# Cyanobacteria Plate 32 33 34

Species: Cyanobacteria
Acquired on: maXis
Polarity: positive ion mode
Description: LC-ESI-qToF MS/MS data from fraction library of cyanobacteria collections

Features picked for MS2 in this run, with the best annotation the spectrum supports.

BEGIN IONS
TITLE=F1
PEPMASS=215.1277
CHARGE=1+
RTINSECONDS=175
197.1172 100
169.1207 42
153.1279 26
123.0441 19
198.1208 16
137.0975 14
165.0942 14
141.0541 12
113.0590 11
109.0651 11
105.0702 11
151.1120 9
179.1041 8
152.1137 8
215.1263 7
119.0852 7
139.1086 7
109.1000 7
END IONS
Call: Ion C11H19O4+, likely [M+H]+ of C11H18O4; structure open.
Annotated peaks: m/z 105.0702 C8H9+; m/z 109.0651 C7H9O+; m/z 109.1000 C8H13+; m/z 113.0590 C6H9O2+; m/z 119.0852 C9H11+ loss of C2H8O4; m/z 141.0541 C7H9O3+ loss of C4H10O; m/z 151.1120 C10H15O+ loss of CH2O2 + H2O; m/z 153.1279 C10H17O+ loss of CH2O3; m/z 197.1172 C11H17O3+ loss of H2O; m/z 215.1263 precursor

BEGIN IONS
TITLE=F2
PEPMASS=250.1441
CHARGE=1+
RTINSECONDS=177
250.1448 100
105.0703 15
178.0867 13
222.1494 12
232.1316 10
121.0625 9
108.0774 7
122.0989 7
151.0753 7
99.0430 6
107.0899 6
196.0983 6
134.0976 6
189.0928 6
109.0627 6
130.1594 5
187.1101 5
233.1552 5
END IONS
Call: Composition C14H20NO3+; not identified further.
Annotated peaks: m/z 99.0430 C5H7O2+; m/z 105.0703 C8H9+; m/z 151.0753 C9H11O2+ loss of C5H9NO; m/z 178.0867 C10H12NO2+ loss of C4H8O; m/z 222.1494 C13H20NO2+ loss of CO; m/z 232.1316 C14H18NO2+ loss of H2O; m/z 250.1448 precursor

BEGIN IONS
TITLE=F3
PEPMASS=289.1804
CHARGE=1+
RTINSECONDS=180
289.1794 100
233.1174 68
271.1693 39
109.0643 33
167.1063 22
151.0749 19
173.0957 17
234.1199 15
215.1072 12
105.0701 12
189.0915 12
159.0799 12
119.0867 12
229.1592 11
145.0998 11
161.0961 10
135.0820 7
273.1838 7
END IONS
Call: Composition C18H25O3+; not identified further.
Annotated peaks: m/z 105.0701 C8H9+; m/z 109.0643 C7H9O+; m/z 151.0749 C9H11O2+; m/z 159.0799 C11H11O+; m/z 161.0961 C11H13O+; m/z 167.1063 C10H15O2+; m/z 173.0957 C12H13O+; m/z 189.0915 C12H13O2+; m/z 215.1072 C14H15O2+ loss of C4H10O; m/z 229.1592 C16H21O+ loss of C2H4O2; m/z 233.1174 C14H17O3+ loss of C4H8; m/z 271.1693 C18H23O2+ loss of H2O; m/z 289.1794 precursor

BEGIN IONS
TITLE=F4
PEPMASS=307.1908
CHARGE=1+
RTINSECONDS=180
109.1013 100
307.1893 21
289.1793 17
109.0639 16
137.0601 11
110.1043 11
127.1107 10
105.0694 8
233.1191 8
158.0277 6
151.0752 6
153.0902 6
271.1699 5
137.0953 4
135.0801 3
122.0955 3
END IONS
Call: Composition C18H27O4+; not identified further.
Annotated peaks: m/z 105.0694 C8H9+; m/z 109.0639 C7H9O+; m/z 109.1013 C8H13+; m/z 127.1107 C8H15O+; m/z 137.0601 C8H9O2+; m/z 137.0953 C9H13O+; m/z 151.0752 C9H11O2+; m/z 153.0902 C9H13O2+; m/z 271.1699 C18H23O2+ loss of 2 H2O; m/z 289.1793 C18H25O3+ loss of H2O; m/z 307.1893 precursor

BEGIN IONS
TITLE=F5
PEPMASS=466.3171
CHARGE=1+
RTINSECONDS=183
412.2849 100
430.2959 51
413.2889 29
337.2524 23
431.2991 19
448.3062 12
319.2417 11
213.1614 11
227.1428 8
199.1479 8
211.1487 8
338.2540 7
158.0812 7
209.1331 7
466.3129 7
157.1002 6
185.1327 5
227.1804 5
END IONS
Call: [M+H]+, C26H43NO6, CC(CCC(O)=NCC(=O)O)C1CCC2C3C(O)CC4CC(O)CCC4(C)C3CC(O)C12C, glycocholic acid [level 2].
Annotated peaks: m/z 157.1002 C12H13+; m/z 158.0812 C7H12NO3+ (*C(C)CCC(O)=NCC(=O)O); m/z 185.1327 C14H17+; m/z 199.1479 C15H19+; m/z 209.1331 C16H17+; m/z 211.1487 C16H19+; m/z 227.1428 C16H19O+; m/z 227.1804 C17H23+; m/z 319.2417 C24H31+; m/z 337.2524 C24H33O+; m/z 412.2849 C26H38NO3+ loss of 3 H2O; m/z 430.2959 C26H40NO4+ loss of 2 H2O; m/z 448.3062 C26H42NO5+ loss of H2O; m/z 466.3129 precursor

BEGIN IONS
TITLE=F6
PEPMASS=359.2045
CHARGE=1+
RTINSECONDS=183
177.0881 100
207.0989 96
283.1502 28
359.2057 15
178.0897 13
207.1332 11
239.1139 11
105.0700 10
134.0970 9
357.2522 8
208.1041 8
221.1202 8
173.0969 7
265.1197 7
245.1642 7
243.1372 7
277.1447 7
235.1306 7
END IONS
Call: Composition C14H27N6O5+; not identified further. Class: Organonitrogen compounds.
Annotated peaks: m/z 105.0700 C8H9+; m/z 134.0970 C9H12N+; m/z 207.0989 C10H13N3O2+•; m/z 207.1332 C8H19N2O4+; m/z 239.1139 C10H15N4O3+; m/z 283.1502 C11H19N6O3+ loss of C3H8O2; m/z 359.2057 precursor

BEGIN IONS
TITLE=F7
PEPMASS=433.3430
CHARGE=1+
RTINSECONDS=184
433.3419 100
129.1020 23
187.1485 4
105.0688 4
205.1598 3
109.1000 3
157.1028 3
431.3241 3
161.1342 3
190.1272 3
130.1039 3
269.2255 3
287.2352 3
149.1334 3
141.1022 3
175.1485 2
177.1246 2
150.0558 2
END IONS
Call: Ion formula probably C26H45N2O3+.
Annotated peaks: m/z 105.0688 C8H9+; m/z 129.1020 C6H13N2O+; m/z 141.1022 C7H13N2O+; m/z 149.1334 C11H17+; m/z 150.0558 C8H8NO2+; m/z 175.1485 C13H19+; m/z 187.1485 C14H19+; m/z 205.1598 C14H21O+; m/z 269.2255 C20H29+; m/z 287.2352 C20H31O+; m/z 433.3419 precursor

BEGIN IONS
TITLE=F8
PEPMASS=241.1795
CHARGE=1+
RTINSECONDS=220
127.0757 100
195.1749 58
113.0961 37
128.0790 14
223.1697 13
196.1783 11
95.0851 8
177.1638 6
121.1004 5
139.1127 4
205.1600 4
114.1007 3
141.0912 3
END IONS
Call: Ion formula probably C14H25O3+.
Annotated peaks: m/z 95.0851 C7H11+; m/z 113.0961 C7H13O+; m/z 121.1004 C9H13+; m/z 127.0757 C7H11O2+; m/z 177.1638 C13H21+ loss of CH2O2 + H2O; m/z 195.1749 C13H23O+ loss of CH2O2; m/z 223.1697 C14H23O2+ loss of H2O

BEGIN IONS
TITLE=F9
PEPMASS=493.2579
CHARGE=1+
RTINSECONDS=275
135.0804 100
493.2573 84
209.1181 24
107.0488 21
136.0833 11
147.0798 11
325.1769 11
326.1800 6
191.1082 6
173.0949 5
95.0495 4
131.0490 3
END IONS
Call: Ion C30H37O6+, likely [M+H]+ of C30H36O6; structure open. Class: Benzene and substituted derivatives.
Chance of each structure for C30H36O6 [M+H]+: C=C(C)c1ccc(OCC(O)COc2ccc(C(C)(C)c3ccc(OCC(O)CO)cc3)cc2)cc1 (in silico) 0.18; other 0.82
Annotated peaks: m/z 95.0495 C6H7O+; m/z 107.0488 C7H7O+; m/z 135.0804 C9H11O+; m/z 147.0798 C10H11O+; m/z 173.0949 C12H13O+; m/z 209.1181 C12H17O3+; m/z 493.2573 precursor

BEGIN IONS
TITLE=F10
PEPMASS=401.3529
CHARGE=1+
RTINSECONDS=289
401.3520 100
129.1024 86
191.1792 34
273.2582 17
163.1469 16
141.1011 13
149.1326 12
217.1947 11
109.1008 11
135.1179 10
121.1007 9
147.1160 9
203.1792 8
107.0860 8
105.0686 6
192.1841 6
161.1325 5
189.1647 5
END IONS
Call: Ion C26H45N2O+, likely [M+H]+ of C26H44N2O; structure open.
Annotated peaks: m/z 107.0860 C8H11+; m/z 109.1008 C8H13+; m/z 121.1007 C9H13+; m/z 129.1024 C6H13N2O+; m/z 141.1011 C7H13N2O+; m/z 147.1160 C11H15+; m/z 149.1326 C11H17+; m/z 161.1325 C12H17+; m/z 163.1469 C12H19+; m/z 189.1647 C14H21+; m/z 191.1792 C14H23+; m/z 203.1792 C15H23+; m/z 217.1947 C16H25+; m/z 273.2582 C20H33+; m/z 401.3520 precursor

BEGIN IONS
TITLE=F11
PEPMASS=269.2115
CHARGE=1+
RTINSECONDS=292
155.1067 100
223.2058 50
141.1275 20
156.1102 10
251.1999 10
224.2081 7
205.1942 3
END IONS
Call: Composition C16H29O3+; not identified further.
Annotated peaks: m/z 141.1275 C9H17O+; m/z 155.1067 C9H15O2+; m/z 223.2058 C15H27O+ loss of CH2O2; m/z 251.1999 C16H27O2+ loss of H2O

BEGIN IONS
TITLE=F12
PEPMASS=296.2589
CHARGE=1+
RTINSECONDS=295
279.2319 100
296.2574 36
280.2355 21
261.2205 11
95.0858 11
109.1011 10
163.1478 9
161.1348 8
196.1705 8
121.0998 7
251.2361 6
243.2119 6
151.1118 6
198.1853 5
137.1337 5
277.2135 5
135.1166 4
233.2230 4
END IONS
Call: Composition C18H34NO2+; not identified further.
Annotated peaks: m/z 95.0858 C7H11+; m/z 109.1011 C8H13+; m/z 135.1166 C10H15+; m/z 151.1118 C10H15O+; m/z 163.1478 C12H19+; m/z 196.1705 C12H22NO+; m/z 198.1853 C12H24NO+ loss of C6H10O; m/z 243.2119 C18H27+ loss of 2 H2O + NH3; m/z 251.2361 C17H31O+ loss of CH3NO; m/z 261.2205 C18H29O+ loss of H2O + NH3; m/z 279.2319 C18H31O2+ loss of NH3; m/z 296.2574 precursor

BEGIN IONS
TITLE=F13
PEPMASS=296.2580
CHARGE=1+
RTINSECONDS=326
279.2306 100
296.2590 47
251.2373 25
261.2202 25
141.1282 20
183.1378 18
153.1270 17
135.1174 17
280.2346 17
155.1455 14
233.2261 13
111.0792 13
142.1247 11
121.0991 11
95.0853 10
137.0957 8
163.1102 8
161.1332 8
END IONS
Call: Composition C18H34NO2+; not identified further.
Annotated peaks: m/z 95.0853 C7H11+; m/z 135.1174 C10H15+; m/z 137.0957 C9H13O+; m/z 141.1282 C9H17O+; m/z 153.1270 C10H17O+; m/z 161.1332 C12H17+; m/z 183.1378 C11H19O2+; m/z 233.2261 C17H29+ loss of CH5NO2; m/z 251.2373 C17H31O+ loss of CH3NO; m/z 261.2202 C18H29O+ loss of H2O + NH3; m/z 279.2306 C18H31O2+ loss of NH3; m/z 296.2590 precursor

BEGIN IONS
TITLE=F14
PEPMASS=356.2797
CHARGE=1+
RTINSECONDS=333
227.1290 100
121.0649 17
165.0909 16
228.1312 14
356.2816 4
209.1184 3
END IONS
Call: Composition C20H38NO4+; not identified further. Class: Benzene and substituted derivatives.
Annotated peaks: m/z 121.0649 C8H9O+; m/z 165.0909 C10H13O2+; m/z 227.1290 C12H19O4+; m/z 356.2816 precursor

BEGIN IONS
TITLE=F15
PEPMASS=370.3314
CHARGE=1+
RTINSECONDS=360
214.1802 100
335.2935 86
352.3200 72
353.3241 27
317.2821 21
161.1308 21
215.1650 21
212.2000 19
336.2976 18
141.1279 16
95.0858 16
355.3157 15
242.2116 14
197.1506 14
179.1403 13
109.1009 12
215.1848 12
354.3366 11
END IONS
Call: Ion C22H44NO3+, likely [M+H]+ of C22H43NO3; structure open.
Annotated peaks: m/z 95.0858 C7H11+; m/z 109.1009 C8H13+; m/z 141.1279 C9H17O+; m/z 212.2000 C13H26NO+; m/z 214.1802 C12H24NO2+; m/z 215.1650 C12H23O3+; m/z 242.2116 C14H28NO2+; m/z 317.2821 C22H37O+ loss of 2 H2O + NH3; m/z 335.2935 C22H39O2+ loss of H2O + NH3; m/z 352.3200 C22H42NO2+ loss of H2O

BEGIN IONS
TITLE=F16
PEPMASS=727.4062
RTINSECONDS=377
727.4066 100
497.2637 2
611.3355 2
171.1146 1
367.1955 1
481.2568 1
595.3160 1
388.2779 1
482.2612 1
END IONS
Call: Unassigned.

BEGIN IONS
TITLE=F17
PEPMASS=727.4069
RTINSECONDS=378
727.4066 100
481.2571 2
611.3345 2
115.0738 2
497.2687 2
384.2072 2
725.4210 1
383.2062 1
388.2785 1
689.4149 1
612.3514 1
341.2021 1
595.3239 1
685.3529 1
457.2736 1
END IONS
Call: Not annotated.

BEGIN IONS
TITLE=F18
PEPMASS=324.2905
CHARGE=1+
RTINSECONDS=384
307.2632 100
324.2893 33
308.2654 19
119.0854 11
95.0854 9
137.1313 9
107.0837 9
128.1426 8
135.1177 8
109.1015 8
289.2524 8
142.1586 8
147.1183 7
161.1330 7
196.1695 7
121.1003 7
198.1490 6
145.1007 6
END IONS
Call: Composition C20H38NO2+; not identified further.
Annotated peaks: m/z 95.0854 C7H11+; m/z 109.1015 C8H13+; m/z 119.0854 C9H11+; m/z 121.1003 C9H13+; m/z 128.1426 C8H18N+; m/z 135.1177 C10H15+; m/z 142.1586 C9H20N+; m/z 145.1007 C11H13+; m/z 161.1330 C12H17+; m/z 196.1695 C12H22NO+; m/z 198.1490 C11H20NO2+; m/z 289.2524 C20H33O+ loss of H2O + NH3; m/z 307.2632 C20H35O2+ loss of NH3; m/z 324.2893 precursor

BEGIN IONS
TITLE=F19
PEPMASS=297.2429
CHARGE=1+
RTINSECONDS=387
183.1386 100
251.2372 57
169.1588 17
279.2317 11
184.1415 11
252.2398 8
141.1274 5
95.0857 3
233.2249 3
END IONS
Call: Composition C18H33O3+; not identified further.
Annotated peaks: m/z 141.1274 C9H17O+; m/z 169.1588 C11H21O+; m/z 183.1386 C11H19O2+; m/z 251.2372 C17H31O+ loss of CH2O2; m/z 279.2317 C18H31O2+ loss of H2O

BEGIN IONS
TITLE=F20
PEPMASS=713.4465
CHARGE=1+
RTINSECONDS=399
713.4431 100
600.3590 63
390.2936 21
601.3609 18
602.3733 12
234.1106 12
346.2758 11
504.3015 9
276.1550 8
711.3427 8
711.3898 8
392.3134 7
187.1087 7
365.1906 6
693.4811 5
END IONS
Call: Ion C37H62N4NaO8+, likely [M+Na]+ of C37H62N4O8; structure open.
Chance of each structure for C37H62N4O8 [M+Na]+: Veraguamide G, C=CCCCC1OC(=O)C(C(C)C)N(C)C(=O)C2CCCN2C(=O)C(C(C)CC)OC(=O)C(C(C)C)N(C)C(=O)C(C(C)C)N=C(O)C1C 0.31; C=CCCCCC1OC(=O)C(C(C)C)N(C)C(=O)C2CCCN2C(=O)C(C(C)CC)OC(=O)C(C(C)C)NC(=O)C(C(C)C)NC(=O)C1C (in silico) 0.05; other 0.64
Annotated peaks: m/z 234.1106 C11H17NNaO3+; m/z 346.2758 C22H36NO2+; m/z 390.2936 C19H40N3O5+; m/z 504.3015 C25H43N3NaO6+; m/z 600.3590 C31H51N3NaO7+; m/z 602.3733 C31H53N3NaO7+; m/z 713.4431 precursor

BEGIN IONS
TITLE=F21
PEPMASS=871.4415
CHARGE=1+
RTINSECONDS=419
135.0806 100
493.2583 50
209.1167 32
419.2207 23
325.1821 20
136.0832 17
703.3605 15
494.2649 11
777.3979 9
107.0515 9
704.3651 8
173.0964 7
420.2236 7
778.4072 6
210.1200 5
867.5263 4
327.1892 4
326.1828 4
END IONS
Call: Ion C54H63O10+, likely [M+H]+ of C54H62O10; structure open. Class: Benzene and substituted derivatives.
Chance of each structure for C54H62O10 [M+H]+: CC(C)(c1ccc(O)cc1)c1ccc(OCC(O)COc2ccc(C(C)(C)c3ccc(OCC(O)COc4ccc(C(C)(C)c5ccc(OCC(O)CO)cc5)cc4)cc3)cc2)cc1 (in silico) 0.19; other 0.81
Annotated peaks: m/z 135.0806 C9H11O+; m/z 173.0964 C12H13O+; m/z 209.1167 C12H17O3+; m/z 419.2207 C27H31O4+; m/z 493.2583 C30H37O6+; m/z 494.2649 C30H38O6+•; m/z 703.3605 C45H51O7+; m/z 777.3979 C48H57O9+ loss of C6H6O

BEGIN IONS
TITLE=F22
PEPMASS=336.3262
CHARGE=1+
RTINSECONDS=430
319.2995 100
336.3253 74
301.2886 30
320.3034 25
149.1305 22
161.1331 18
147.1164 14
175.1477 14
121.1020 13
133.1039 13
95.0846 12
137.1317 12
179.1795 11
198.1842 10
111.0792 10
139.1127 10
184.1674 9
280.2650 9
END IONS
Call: Ion formula probably C22H42NO+.
Chance of each structure for C22H41NO [M+H]+: N-pentylheptadeca-9,12-dienamide, CCCCC=CCC=CCCCCCCCC(=O)NCCCCC 0.20; other 0.80
Annotated peaks: m/z 95.0846 C7H11+; m/z 121.1020 C9H13+; m/z 137.1317 C10H17+; m/z 139.1127 C9H15O+; m/z 147.1164 C11H15+; m/z 161.1331 C12H17+; m/z 175.1477 C13H19+; m/z 179.1795 C13H23+; m/z 198.1842 C12H24NO+; m/z 280.2650 C18H34NO+ loss of C4H8; m/z 301.2886 C22H37+ loss of H2O + NH3; m/z 319.2995 C22H39O+ loss of NH3; m/z 336.3253 precursor

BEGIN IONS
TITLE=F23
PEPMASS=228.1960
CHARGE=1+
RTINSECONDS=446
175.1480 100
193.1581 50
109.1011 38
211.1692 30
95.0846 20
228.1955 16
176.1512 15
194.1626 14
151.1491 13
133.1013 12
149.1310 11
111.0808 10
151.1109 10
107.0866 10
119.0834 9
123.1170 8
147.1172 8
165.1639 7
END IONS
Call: Composition C13H26NO2+; not identified further.
Annotated peaks: m/z 95.0846 C7H11+; m/z 107.0866 C8H11+; m/z 109.1011 C8H13+; m/z 111.0808 C7H11O+; m/z 123.1170 C9H15+; m/z 133.1013 C10H13+ loss of C3H13NO2; m/z 147.1172 C11H15+ loss of C2H11NO2; m/z 151.1109 C10H15O+ loss of C3H11NO; m/z 151.1491 C11H19+ loss of C2H7NO2; m/z 165.1639 C12H21+ loss of CH5NO2; m/z 175.1480 C13H19+ loss of 2 H2O + NH3; m/z 193.1581 C13H21O+ loss of H2O + NH3; m/z 211.1692 C13H23O2+ loss of NH3; m/z 228.1955 precursor

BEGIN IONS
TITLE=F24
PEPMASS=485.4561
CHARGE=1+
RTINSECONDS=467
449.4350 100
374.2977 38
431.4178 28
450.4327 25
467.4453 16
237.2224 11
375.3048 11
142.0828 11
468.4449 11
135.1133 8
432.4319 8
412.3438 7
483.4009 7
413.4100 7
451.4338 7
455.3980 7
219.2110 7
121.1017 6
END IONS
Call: Composition C30H61O4+; not identified further.
Annotated peaks: m/z 121.1017 C9H13+; m/z 219.2110 C16H27+; m/z 237.2224 C16H29O+; m/z 449.4350 C30H57O2+ loss of 2 H2O; m/z 467.4453 C30H59O3+ loss of H2O

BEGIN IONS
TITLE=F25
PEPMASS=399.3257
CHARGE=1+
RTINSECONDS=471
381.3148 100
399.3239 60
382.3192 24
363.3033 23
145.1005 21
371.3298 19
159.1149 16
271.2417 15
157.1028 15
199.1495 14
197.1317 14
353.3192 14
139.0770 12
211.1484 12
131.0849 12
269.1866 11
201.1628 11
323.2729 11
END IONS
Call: Composition C27H43O2+; not identified further.
Annotated peaks: m/z 131.0849 C10H11+; m/z 145.1005 C11H13+; m/z 197.1317 C15H17+; m/z 201.1628 C15H21+; m/z 211.1484 C16H19+; m/z 271.2417 C20H31+; m/z 323.2729 C24H35+ loss of C3H8O2; m/z 353.3192 C26H41+ loss of CH2O2; m/z 363.3033 C27H39+ loss of 2 H2O; m/z 371.3298 C26H43O+ loss of CO; m/z 381.3148 C27H41O+ loss of H2O; m/z 399.3239 precursor

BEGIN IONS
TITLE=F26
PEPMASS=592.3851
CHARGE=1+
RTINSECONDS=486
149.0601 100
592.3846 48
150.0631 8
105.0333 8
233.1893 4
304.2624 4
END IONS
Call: Ion C33H54NO8+, likely [M+NH4]+ of C33H50O8; structure open.
Chance of each structure for C33H50O8 [M+NH4]+: CCCCCCCCc1ccc(OCCOCCOCCOCCOCCOCCOC(=O)c2ccccc2)cc1 0.16; CC(C)(C)CC(C)(C)c1ccc(OCCOCCOCCOCCOCCOCCOC(=O)c2ccccc2)cc1 (in silico) 0.15; other 0.69
Annotated peaks: m/z 105.0333 C7H5O+; m/z 149.0601 C9H9O2+; m/z 592.3846 precursor

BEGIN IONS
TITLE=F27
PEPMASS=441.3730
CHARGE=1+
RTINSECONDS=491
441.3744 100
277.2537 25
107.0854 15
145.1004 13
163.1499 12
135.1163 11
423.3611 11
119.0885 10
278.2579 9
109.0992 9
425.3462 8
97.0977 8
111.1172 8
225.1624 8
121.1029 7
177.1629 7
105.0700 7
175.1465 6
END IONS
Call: Composition C30H49O2+; not identified further.
Annotated peaks: m/z 105.0700 C8H9+; m/z 107.0854 C8H11+; m/z 111.1172 C8H15+; m/z 135.1163 C10H15+; m/z 145.1004 C11H13+; m/z 177.1629 C13H21+; m/z 225.1624 C17H21+; m/z 277.2537 C19H33O+; m/z 423.3611 C30H47O+ loss of H2O; m/z 441.3744 precursor

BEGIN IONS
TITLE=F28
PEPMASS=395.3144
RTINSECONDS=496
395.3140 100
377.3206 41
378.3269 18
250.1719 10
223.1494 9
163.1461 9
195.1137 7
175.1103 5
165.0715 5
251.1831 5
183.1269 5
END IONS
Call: Unknown.

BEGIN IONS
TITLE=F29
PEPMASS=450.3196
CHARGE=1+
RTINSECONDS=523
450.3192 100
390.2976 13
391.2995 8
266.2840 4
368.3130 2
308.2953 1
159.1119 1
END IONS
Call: Ion C24H45NNaO5+, likely [M+Na]+ of C24H45NO5; structure open. Class: Carboxylic acids and derivatives.
Chance of each structure for C24H45NO5 [M+Na]+: [(2S,3R)-2-acetamido-3-acetyloxyoctadecyl] acetate, CCCCCCCCCCCCCCCC(OC(C)=O)C(COC(C)=O)NC(C)=O 0.48; CC(=O)NC(CCC(C)CCCC(C)CCCC(C)C)(COC(C)=O)COC(C)=O 0.17; other 0.35
Annotated peaks: m/z 266.2840 C18H36N+; m/z 308.2953 C20H38NO+; m/z 368.3130 C20H43NNaO3+ loss of C4H2O2; m/z 390.2976 C22H41NNaO3+ loss of C2H4O2; m/z 450.3192 precursor
